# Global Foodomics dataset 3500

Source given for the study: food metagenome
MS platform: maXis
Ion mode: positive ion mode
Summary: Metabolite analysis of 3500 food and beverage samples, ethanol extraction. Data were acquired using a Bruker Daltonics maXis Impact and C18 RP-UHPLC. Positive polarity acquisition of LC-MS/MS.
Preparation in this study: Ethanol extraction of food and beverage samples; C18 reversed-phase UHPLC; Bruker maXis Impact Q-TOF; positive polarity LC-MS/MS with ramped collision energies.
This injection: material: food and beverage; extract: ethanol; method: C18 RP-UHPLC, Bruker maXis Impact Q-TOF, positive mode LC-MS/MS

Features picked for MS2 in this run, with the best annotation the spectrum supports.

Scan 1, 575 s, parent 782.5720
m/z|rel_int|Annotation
146.980|13|C2H5NaO4P+
184.072|100|
185.075|4|
577.519|6|
599.501|8|C39H67O4+
600.502|3|
723.495|10|
724.499|4|
782.571|15|C42H82NNaO8P+ (precursor)
The ion is C42H82NNaO8P+. Likely class: Glycerophospholipids. Confidence 0.97.

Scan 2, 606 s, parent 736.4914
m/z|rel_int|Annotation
131.084|3|
184.072|100|C5H15NO4P+
185.076|7|
211.203|5|C14H27O+
285.243|3|
354.277|4|C24H36NO+
385.275|3|
595.472|68|
596.477|35|C35H67NO4P+
597.481|10|
733.594|3|
734.573|6|
The ion is C41H71NO8P+. Confidence 0.99.

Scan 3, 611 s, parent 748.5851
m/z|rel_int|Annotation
86.095|3|
184.072|100|C5H15NO4P+
185.075|5|
577.521|3|
605.552|29|
606.551|11|C35H77NO4P+
607.556|4|
748.588|6|C41H83NO8P+ (precursor)
Level 3: PC 33:0 | C41H82NO8P | [M+H]+.

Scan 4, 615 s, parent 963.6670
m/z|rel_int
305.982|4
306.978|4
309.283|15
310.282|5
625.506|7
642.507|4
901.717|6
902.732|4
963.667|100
Unassigned.

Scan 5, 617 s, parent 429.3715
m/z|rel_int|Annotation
149.097|5|
165.090|100|C10H13O2+
166.092|9|
173.096|7|C12H13O+
177.090|12|C11H13O2+
191.109|5|
205.122|16|
The ion is C29H49O2+. Likely class: Prenol lipids. Confidence 0.98.
Chance of each structure for C29H48O2 [M+H]+: Cc1c(C)c2c(c(C)c1O)CCC(C)(C=CCC(C)CCCC(C)CCCC(C)C)O2, p=26%; none of these, p=74%

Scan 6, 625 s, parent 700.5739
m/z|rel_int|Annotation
184.072|36|
252.267|8|C17H34N+
256.261|2|
264.268|100|
265.271|20|
282.280|12|
283.283|3|
490.497|5|
502.495|6|C34H64NO+
503.503|4|
504.517|3|
520.508|25|
521.511|8|
559.473|2|
682.561|12|
683.569|4|
[M+H]+ of HexCer 18:1;O2/16:0, C40H77NO8 (rule-based lipid annotation).

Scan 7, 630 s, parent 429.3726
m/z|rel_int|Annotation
135.079|5|C9H11O+
137.095|6|C9H13O+
149.094|16|
163.111|20|C11H15O+
165.090|100|C10H13O2+
166.092|12|
175.111|9|C12H15O+
177.089|25|C11H13O2+
177.125|5|C12H17O+
179.105|9|C11H15O2+
187.110|5|C13H15O+
191.106|24|
201.126|5|C14H17O+
203.106|4|C13H15O2+
205.121|23|C13H17O2+
219.137|12|C14H19O2+
233.154|7|
429.373|30|C29H49O2+ (precursor)
The ion is C29H49O2+. Likely class: Prenol lipids. Confidence 0.96.

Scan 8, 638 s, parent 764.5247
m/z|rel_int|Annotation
109.101|4|C8H13+
119.084|5|C9H11+
133.100|6|C10H13+
135.115|4|C10H15+
164.006|4|
184.072|100|C5H15NO4P+
185.076|13|
186.080|4|
203.179|6|C15H23+
330.283|4|
337.273|27|
338.276|5|
620.474|5|C37H67NO4P+
623.503|95|
624.506|54|C37H71NO4P+
625.510|11|
761.490|4|
761.591|10|
The ion is C43H75NO8P+. Likely class: Glycerophospholipids. Confidence 1.00.

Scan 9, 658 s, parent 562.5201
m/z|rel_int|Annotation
252.267|13|C17H34N+
253.271|2|
264.268|100|
265.271|21|
282.278|24|C18H36NO+
283.283|3|
544.506|3|
559.518|5|
Fragments are those of a ceramide. Mass fits Cer 18:1;O2/18:2, C36H67NO3, as [M+H]+. Double-bond positions are not determined.

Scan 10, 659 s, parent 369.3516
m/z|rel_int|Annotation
81.070|12|C6H9+
93.069|12|C7H9+
95.084|30|C7H11+
105.069|27|C8H9+
107.085|21|C8H11+
109.101|36|C8H13+
119.085|21|C9H11+
121.099|21|C9H13+
123.116|12|C9H15+
133.100|33|C10H13+
135.116|36|C10H15+
147.116|100|C11H15+
149.132|22|C11H17+
161.131|75|C12H17+
175.147|29|C13H19+
187.147|11|C14H19+
215.179|17|
369.352|50|C27H45+ (precursor)
The ion is C27H45+. Likely class: Steroids and steroid derivatives. Confidence 1.00.

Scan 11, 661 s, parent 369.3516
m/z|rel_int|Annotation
95.085|28|C7H11+
105.070|20|C8H9+
107.084|17|C8H11+
109.100|28|C8H13+
119.084|25|C9H11+
121.100|17|C9H13+
123.116|19|C9H15+
133.100|27|C10H13+
135.115|42|C10H15+
147.115|100|C11H15+
149.131|26|C11H17+
161.132|77|C12H17+
173.131|12|C13H17+
175.146|23|C13H19+
187.147|14|C14H19+
201.165|16|
229.194|15|C17H25+
369.350|35|C27H45+ (precursor)
The ion is C27H45+. Likely class: Steroids and steroid derivatives. Confidence 1.00.

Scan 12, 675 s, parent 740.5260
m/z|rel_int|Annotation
123.113|4|
137.129|4|
164.007|6|
193.160|4|
263.236|15|C18H31O+
306.280|10|
319.266|4|
574.497|4|
597.483|6|
599.503|100|
600.503|40|
601.511|9|
694.447|3|
737.498|4|
PE 36:4, C41H74NO8P, [M+H]+; phosphatidylethanolamine by its class-specific fragments.

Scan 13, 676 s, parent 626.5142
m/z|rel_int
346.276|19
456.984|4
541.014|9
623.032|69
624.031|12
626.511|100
Unknown.

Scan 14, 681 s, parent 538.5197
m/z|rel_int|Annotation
252.267|11|C17H34N+
253.271|2|
264.268|100|C18H34N+
265.271|22|
282.278|19|C18H36NO+
283.283|5|
520.508|3|
ceramide; Cer 18:1;O2/16:0; C34H67NO3; [M+H]+. Double-bond positions are not determined.

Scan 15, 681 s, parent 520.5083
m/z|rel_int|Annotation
165.090|13|C10H13O2+
252.268|14|C17H34N+
253.270|3|
264.268|100|
265.271|17|
282.278|20|C18H36NO+
283.284|4|
Lipid: Cer 18:1;O2/16:0 (C34H67NO3, [M+H-H2O]+). Double-bond positions are not determined.

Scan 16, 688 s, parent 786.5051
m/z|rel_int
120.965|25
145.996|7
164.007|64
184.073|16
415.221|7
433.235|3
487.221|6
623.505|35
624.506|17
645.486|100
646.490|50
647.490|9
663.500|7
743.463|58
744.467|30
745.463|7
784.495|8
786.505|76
Unassigned.

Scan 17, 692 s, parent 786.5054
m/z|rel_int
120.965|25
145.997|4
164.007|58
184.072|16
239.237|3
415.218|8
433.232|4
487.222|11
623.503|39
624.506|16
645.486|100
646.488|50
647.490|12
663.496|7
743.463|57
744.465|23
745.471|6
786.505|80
Unknown.

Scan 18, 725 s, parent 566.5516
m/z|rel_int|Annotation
252.267|12|C17H34N+
264.268|100|
265.272|20|
282.279|19|
283.285|4|
548.538|4|
Level 3: Cer 18:1;O2/18:0 | C36H71NO3 | [M+H]+. Double-bond positions are not determined.

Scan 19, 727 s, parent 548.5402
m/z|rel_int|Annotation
165.090|5|C10H13O2+
252.268|11|C17H34N+
264.269|100|
265.271|17|
282.281|13|
283.282|6|
Cer 18:1;O2/18:0, C36H71NO3, [M+H-H2O]+; ceramide by its class-specific fragments.

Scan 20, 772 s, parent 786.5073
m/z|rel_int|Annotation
120.965|31|
145.996|7|C2H6NNaO3P+
164.007|59|C2H8NNaO4P+
184.072|7|
415.219|11|C19H37NaO6P+
487.221|8|
623.501|33|C41H67O4+
624.509|16|
625.514|5|
645.486|100|C39H68NO4P+•
646.486|57|
647.494|22|
649.514|5|C41H70NaO4+
663.497|5|
743.461|49|
744.469|30|
745.468|11|
786.503|72|C43H74NNaO8P+ (precursor)
The ion is C43H74NNaO8P+. Likely class: Glycerophospholipids. Confidence 0.98.

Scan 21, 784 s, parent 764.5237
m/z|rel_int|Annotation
95.084|2|
105.069|3|
131.085|2|
133.100|3|
159.115|2|
184.072|3|
239.237|6|
282.280|2|
313.277|4|
354.280|5|
385.272|4|C25H37O3+
623.503|100|
624.507|49|
625.512|11|
762.505|2|
PE 38:6, C43H74NO8P, [M+H]+; phosphatidylethanolamine by its class-specific fragments. Sum composition; the individual chains are not resolved.

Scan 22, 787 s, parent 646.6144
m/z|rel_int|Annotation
252.267|9|C17H34N+
264.268|100|C18H34N+
265.271|21|
266.272|3|
282.278|18|C18H36NO+
283.279|3|
610.593|3|
628.605|8|
629.602|4|
ceramide; Cer 18:1;O2/24:2; C42H79NO3; [M+H]+.
